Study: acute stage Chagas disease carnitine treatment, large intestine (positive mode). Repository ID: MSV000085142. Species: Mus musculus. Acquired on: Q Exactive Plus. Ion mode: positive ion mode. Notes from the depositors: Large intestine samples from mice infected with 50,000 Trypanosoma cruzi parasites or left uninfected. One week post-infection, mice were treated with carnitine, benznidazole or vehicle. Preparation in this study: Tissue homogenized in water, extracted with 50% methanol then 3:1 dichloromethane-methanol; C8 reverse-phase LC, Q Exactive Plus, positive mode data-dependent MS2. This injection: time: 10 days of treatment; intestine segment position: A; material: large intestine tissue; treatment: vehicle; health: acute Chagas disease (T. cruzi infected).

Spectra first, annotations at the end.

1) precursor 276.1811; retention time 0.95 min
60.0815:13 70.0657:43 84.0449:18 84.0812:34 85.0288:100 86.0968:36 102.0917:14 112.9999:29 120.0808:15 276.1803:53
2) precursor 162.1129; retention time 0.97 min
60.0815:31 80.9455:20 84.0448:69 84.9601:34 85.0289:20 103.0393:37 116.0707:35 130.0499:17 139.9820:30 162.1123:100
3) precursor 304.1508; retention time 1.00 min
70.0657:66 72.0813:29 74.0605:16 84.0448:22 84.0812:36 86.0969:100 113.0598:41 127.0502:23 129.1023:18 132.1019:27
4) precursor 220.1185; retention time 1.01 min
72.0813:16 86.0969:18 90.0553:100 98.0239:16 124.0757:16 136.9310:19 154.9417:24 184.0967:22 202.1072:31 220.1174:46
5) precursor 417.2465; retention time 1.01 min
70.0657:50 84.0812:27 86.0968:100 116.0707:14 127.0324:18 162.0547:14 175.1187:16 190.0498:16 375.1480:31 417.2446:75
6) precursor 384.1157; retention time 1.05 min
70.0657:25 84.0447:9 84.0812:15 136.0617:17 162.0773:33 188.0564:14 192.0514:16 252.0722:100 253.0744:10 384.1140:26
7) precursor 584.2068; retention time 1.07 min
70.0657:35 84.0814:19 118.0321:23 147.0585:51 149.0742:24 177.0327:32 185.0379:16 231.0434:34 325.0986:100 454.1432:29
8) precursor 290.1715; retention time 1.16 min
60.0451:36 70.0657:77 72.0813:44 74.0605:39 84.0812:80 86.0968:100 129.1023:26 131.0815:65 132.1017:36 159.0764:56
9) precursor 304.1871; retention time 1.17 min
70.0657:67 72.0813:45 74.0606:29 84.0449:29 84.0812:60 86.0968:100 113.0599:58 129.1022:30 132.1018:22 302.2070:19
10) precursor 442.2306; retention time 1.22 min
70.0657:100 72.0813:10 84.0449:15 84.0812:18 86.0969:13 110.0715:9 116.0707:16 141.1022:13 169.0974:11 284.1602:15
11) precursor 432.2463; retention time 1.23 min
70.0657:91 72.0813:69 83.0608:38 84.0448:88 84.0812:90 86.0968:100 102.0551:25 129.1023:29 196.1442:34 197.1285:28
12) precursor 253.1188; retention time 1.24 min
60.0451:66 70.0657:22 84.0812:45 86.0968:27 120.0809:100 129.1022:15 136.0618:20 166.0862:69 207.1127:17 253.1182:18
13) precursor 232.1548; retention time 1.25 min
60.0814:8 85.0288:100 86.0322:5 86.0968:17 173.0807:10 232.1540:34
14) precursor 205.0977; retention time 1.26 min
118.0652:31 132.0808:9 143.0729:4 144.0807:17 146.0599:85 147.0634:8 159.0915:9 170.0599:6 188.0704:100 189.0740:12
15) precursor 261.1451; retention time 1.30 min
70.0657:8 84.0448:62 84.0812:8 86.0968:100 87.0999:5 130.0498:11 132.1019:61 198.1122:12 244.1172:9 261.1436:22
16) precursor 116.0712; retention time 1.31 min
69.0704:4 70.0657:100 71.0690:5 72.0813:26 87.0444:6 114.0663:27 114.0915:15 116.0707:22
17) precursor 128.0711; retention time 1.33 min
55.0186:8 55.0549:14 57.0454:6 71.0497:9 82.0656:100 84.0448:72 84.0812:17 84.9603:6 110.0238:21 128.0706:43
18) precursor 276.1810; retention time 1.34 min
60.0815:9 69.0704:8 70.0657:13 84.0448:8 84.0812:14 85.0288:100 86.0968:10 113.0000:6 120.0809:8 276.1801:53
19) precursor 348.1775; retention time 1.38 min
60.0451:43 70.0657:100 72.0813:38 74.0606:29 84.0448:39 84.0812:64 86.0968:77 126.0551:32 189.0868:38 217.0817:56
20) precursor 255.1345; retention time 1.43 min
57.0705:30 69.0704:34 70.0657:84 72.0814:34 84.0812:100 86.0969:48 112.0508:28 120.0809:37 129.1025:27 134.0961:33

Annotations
1 (276.1811): Level 3: CAR 6:0;O | C13H25NO5 | [M+H]+.
Annotated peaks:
m/z 60.0815 C3H10N+
m/z 70.0657 C4H8N+
m/z 84.0449 C4H6NO+ (C9H20O4 lost)
m/z 84.0812 C5H10N+ (C8H16O5 lost)
m/z 85.0288 C4H5O2+ (C9H21NO3 lost)
m/z 86.0968 C5H12N+ (C8H14O5 lost)
m/z 102.0917 C5H12NO+ (C8H14O4 lost)
m/z 120.0808 C8H10N+ (C5H16O5 lost)
m/z 276.1803 C13H26NO5+ precursor
2 (162.1129): Composition C7H16NO3+; not identified further. Estimated probability 0.94.
Annotated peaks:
m/z 60.0815 C3H10N+ (C4H6O3 lost)
m/z 84.0448 C4H6NO+ (C3H10O2 lost)
m/z 85.0289 C4H5O2+ (C3H11NO lost)
m/z 103.0393 C4H7O3+ (C3H9N lost)
m/z 116.0707 C5H10NO2+ (C2H6O lost)
m/z 162.1123 C7H16NO3+ precursor
3 (304.1508): Likely formula C12H21N3O6 ([M+H]+, ion C12H22N3O6+). Estimated probability 0.96.
Ranked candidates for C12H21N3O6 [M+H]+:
Gly-Asp-Ile, CCC(C)C(NC(=O)C(CC(=O)O)NC(=O)CN)C(=O)O (8%)
Gly-Asp-Leu, CC(C)CC(NC(=O)C(CC(=O)O)NC(=O)CN)C(=O)O (5%)
other (87%)
Annotated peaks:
m/z 70.0657 C4H8N+
m/z 72.0813 C4H10N+
m/z 74.0605 C3H8NO+
m/z 84.0448 C4H6NO+
m/z 84.0812 C5H10N+
m/z 86.0969 C5H12N+
m/z 113.0598 C6H9O2+ (C6H13N3O4 lost)
m/z 127.0502 C5H7N2O2+ (C7H15NO4 lost)
m/z 129.1023 C6H13N2O+ (C6H9NO5 lost)
m/z 132.1019 C6H14NO2+ (C6H8N2O4 lost)
4 (220.1185): [M+H]+ of C9H17NO5. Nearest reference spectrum pantothenic acid, CC(C)(CO)C(O)C(=O)NCCC(=O)O; the fit is partial, so an isomer is as likely.
Annotated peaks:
m/z 86.0969 C5H12N+ (C4H6O5 lost)
m/z 90.0553 C3H8NO2+ (C6H10O3 lost)
m/z 98.0239 C4H4NO2+ (C5H14O3 lost)
m/z 124.0757 C7H10NO+ (C2H8O4 lost)
m/z 184.0967 C9H14NO3+ (2 H2O lost)
m/z 202.1072 C9H16NO4+ (H2O lost)
m/z 220.1174 C9H18NO5+ precursor
5 (417.2465): Likely formula C17H32N6O6 ([M+H]+, ion C17H33N6O6+). Class: Polypeptides.
Annotated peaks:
m/z 70.0657 C4H8N+
m/z 84.0812 C5H10N+
m/z 86.0968 C5H12N+
m/z 116.0707 C5H10NO2+
m/z 162.0547 C9H8NO2+
m/z 175.1187 C6H15N4O2+
m/z 190.0498 C10H8NO3+
m/z 417.2446 C17H33N6O6+ precursor
6 (384.1157): Level 3: C14H17N5O8 | [M+H]+ | S-N6-succinyladenosine or isomer | OCC1OC(n2cnc3c(NC(CC(=O)O)C(=O)O)ncnc32)C(O)C1O
7 (584.2068): Likely formula C21H37N5O10S2 ([M+H]+, ion C21H38N5O10S2+). Estimated probability 0.95.
Ranked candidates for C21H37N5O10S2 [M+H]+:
CC(C)(CO)C(O)C(=O)NCCC(=O)NCCSSCC(NC(=O)CCC(N)C(=O)O)C(=O)NCC(=O)O (in silico) (23%)
other (77%)
Annotated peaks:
m/z 70.0657 C4H8N+
m/z 84.0814 C5H10N+
m/z 118.0321 C4H8NOS+
m/z 147.0585 C5H11N2OS+
m/z 149.0742 C5H13N2OS+
m/z 185.0379 C7H9N2O2S+
m/z 231.0434 C8H11N2O4S+
m/z 454.1432 C15H28N5O7S2+ (C6H10O3 lost)
8 (290.1715): Likely formula C12H23N3O5 ([M+H]+, ion C12H24N3O5+). Estimated probability 0.90.
Annotated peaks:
m/z 60.0451 C2H6NO+
m/z 70.0657 C4H8N+
m/z 72.0813 C4H10N+
m/z 74.0605 C3H8NO+
m/z 84.0812 C5H10N+
m/z 86.0968 C5H12N+
m/z 129.1023 C6H13N2O+ (C6H11NO4 lost)
m/z 131.0815 C5H11N2O2+ (C7H13NO3 lost)
m/z 132.1017 C6H14NO2+ (C6H10N2O3 lost)
m/z 159.0764 C6H11N2O3+ (C6H13NO2 lost)
9 (304.1871): Likely formula C13H25N3O5 ([M+H]+, ion C13H26N3O5+). Estimated probability 0.96.
Annotated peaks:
m/z 70.0657 C4H8N+
m/z 72.0813 C4H10N+
m/z 74.0606 C3H8NO+
m/z 84.0449 C4H6NO+
m/z 84.0812 C5H10N+
m/z 86.0968 C5H12N+
m/z 113.0599 C6H9O2+ (C7H17N3O3 lost)
m/z 129.1022 C6H13N2O+ (C7H13NO4 lost)
m/z 132.1018 C6H14NO2+ (C7H12N2O3 lost)
10 (442.2306): Likely formula C19H31N5O7 ([M+H]+, ion C19H32N5O7+).
Annotated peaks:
m/z 70.0657 C4H8N+
m/z 72.0813 C4H10N+
m/z 84.0449 C4H6NO+
m/z 84.0812 C5H10N+
m/z 86.0969 C5H12N+
m/z 110.0715 C5H8N3+
m/z 116.0707 C5H10NO2+
m/z 141.1022 C7H13N2O+
m/z 169.0974 C8H13N2O2+
m/z 284.1602 C13H22N3O4+ (C6H10N2O3 lost)
11 (432.2463): Likely formula C18H33N5O7 ([M+H]+, ion C18H34N5O7+).
Ranked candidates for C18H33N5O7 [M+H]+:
CC(C)CC(NC(=O)C(N)CCC(N)=O)C(=O)NC(C)C(=O)NC(C(=O)O)C(C)O (in silico) (14%)
CCC(C)C(NC(=O)C(N)CCC(N)=O)C(=O)NC(C)C(=O)NC(C(=O)O)C(C)O (in silico) (4%)
other (82%)
Annotated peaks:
m/z 70.0657 C4H8N+
m/z 72.0813 C4H10N+
m/z 83.0608 C4H7N2+
m/z 84.0448 C4H6NO+
m/z 84.0812 C5H10N+
m/z 86.0968 C5H12N+
m/z 102.0551 C4H8NO2+
m/z 129.1023 C6H13N2O+
m/z 196.1442 C10H18N3O+
m/z 197.1285 C10H17N2O2+
12 (253.1188): Level 3: C12H16N2O4 | [M+H]+ | Ser-phe or isomer | C(c1ccccc1)C(NC(=O)C(N)CO)C(=O)O.
Annotated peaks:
m/z 60.0451 C2H6NO+ (C10H11NO3 lost)
m/z 70.0657 C4H8N+ (C8H9NO4 lost)
m/z 84.0812 C5H10N+ (C7H7NO4 lost)
m/z 86.0968 C5H12N+ (C7H5NO4 lost)
m/z 120.0809 C8H10N+ (C4H7NO4 lost)
m/z 129.1022 C6H13N2O+ (C6H4O3 lost)
m/z 166.0862 C9H12NO2+ (C3H5NO2 lost)
m/z 207.1127 C11H15N2O2+ (CH2O2 lost)
m/z 253.1182 C12H17N2O4+ precursor
13 (232.1548): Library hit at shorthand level: CAR 4:0 | C11H21NO4 | [M+H]+.
Annotated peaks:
m/z 60.0814 C3H10N+ (C8H12O4 lost)
m/z 85.0288 C4H5O2+ (C7H17NO2 lost)
m/z 173.0807 C8H13O4+ (C3H9N lost)
m/z 232.1540 C11H22NO4+ precursor
14 (205.0977): Level 2: Tryptophan | C11H12N2O2 | [M+H]+ | c12ccccc1c(CC(N)C(=O)O)c[nH]2 Alternative with the same formula: O=C(O)CNCc1c[nH]c2ccccc12.
Annotated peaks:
m/z 118.0652 C8H8N+ (C3H5NO2 lost)
m/z 132.0808 C9H10N+ (C2H3NO2 lost)
m/z 144.0807 C10H10N+ (CH3NO2 lost)
m/z 146.0599 C9H8NO+ (C2H5NO lost)
m/z 159.0915 C10H11N2+ (CH2O2 lost)
m/z 170.0599 C11H8NO+ (H2O + NH3 lost)
m/z 188.0704 C11H10NO2+ (NH3 lost)
15 (261.1451): Level 2: gamma-Glutamylleucine | C11H20N2O5 | [M+H]+ | CC(C)CC(NC(=O)CCC(N)C(=O)O)C(=O)O A positional isomer or stereoisomer could give the same spectrum.
Annotated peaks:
m/z 84.0448 C4H6NO+ (C7H15NO4 lost)
m/z 86.0968 C5H12N+ (C6H9NO5 lost)
m/z 130.0498 C5H8NO3+ (C6H13NO2 lost)
m/z 132.1019 C6H14NO2+ (C5H7NO3 lost)
m/z 198.1122 C10H16NO3+ (CH5NO2 lost)
m/z 261.1436 C11H21N2O5+ precursor
16 (116.0712): Likely formula C5H9NO2 ([M+H]+, ion C5H10NO2+). Class: Carboxylic acids and derivatives. Estimated probability 0.96.
Ranked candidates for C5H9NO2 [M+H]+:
Proline, O=C(O)C1CCCN1 (17%)
2-imino-3-methylbutanoic acid, CC(C)C(=N)C(=O)O (4%)
2-(prop-1-enylamino)acetic acid, CC=CNCC(=O)O (3%)
other (76%)
Annotated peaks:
m/z 70.0657 C4H8N+ (CH2O2 lost)
m/z 72.0813 C4H10N+ (CO2 lost)
m/z 87.0444 C4H7O2+ (CH3N lost)
m/z 116.0707 C5H10NO2+ precursor
17 (128.0711): Composition C6H10NO2+; not identified further. Estimated probability 1.00.
Annotated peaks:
m/z 55.0186 C3H3O+ (C3H7NO lost)
m/z 55.0549 C4H7+ (C2H3NO2 lost)
m/z 71.0497 C4H7O+ (C2H3NO lost)
m/z 82.0656 C5H8N+ (CH2O2 lost)
m/z 84.0448 C4H6NO+ (C2H4O lost)
m/z 84.0812 C5H10N+ (CO2 lost)
m/z 128.0706 C6H10NO2+ precursor
18 (276.1810): acylcarnitine; CAR 6:0;O; C13H25NO5; [M+H]+.
Annotated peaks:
m/z 60.0815 C3H10N+
m/z 69.0704 C5H9+
m/z 70.0657 C4H8N+
m/z 84.0448 C4H6NO+ (C9H20O4 lost)
m/z 84.0812 C5H10N+ (C8H16O5 lost)
m/z 85.0288 C4H5O2+ (C9H21NO3 lost)
m/z 86.0968 C5H12N+ (C8H14O5 lost)
m/z 120.0809 C8H10N+ (C5H16O5 lost)
m/z 276.1801 C13H26NO5+ precursor
19 (348.1775): Likely formula C14H25N3O7 ([M+H]+, ion C14H26N3O7+). Estimated probability 0.95.
Annotated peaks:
m/z 60.0451 C2H6NO+
m/z 70.0657 C4H8N+
m/z 72.0813 C4H10N+
m/z 74.0606 C3H8NO+
m/z 84.0448 C4H6NO+
m/z 84.0812 C5H10N+
m/z 86.0968 C5H12N+
m/z 126.0551 C6H8NO2+
m/z 189.0868 C7H13N2O4+ (C7H13NO3 lost)
m/z 217.0817 C8H13N2O5+ (C6H13NO2 lost)
20 (255.1345): Composition C12H19N2O4+; not identified further. Another ion of the same compound would help confirm this.
Annotated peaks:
m/z 57.0705 C4H9+ (C8H10N2O4 lost)
m/z 69.0704 C5H9+ (C7H10N2O4 lost)
m/z 70.0657 C4H8N+ (C8H11NO4 lost)
m/z 72.0814 C4H10N+ (C8H9NO4 lost)
m/z 84.0812 C5H10N+ (C7H9NO4 lost)
m/z 86.0969 C5H12N+ (C7H7NO4 lost)
m/z 120.0809 C8H10N+ (C4H9NO4 lost)
m/z 129.1025 C6H13N2O+ (C6H6O3 lost)
m/z 134.0961 C9H12N+ (C3H7NO4 lost)
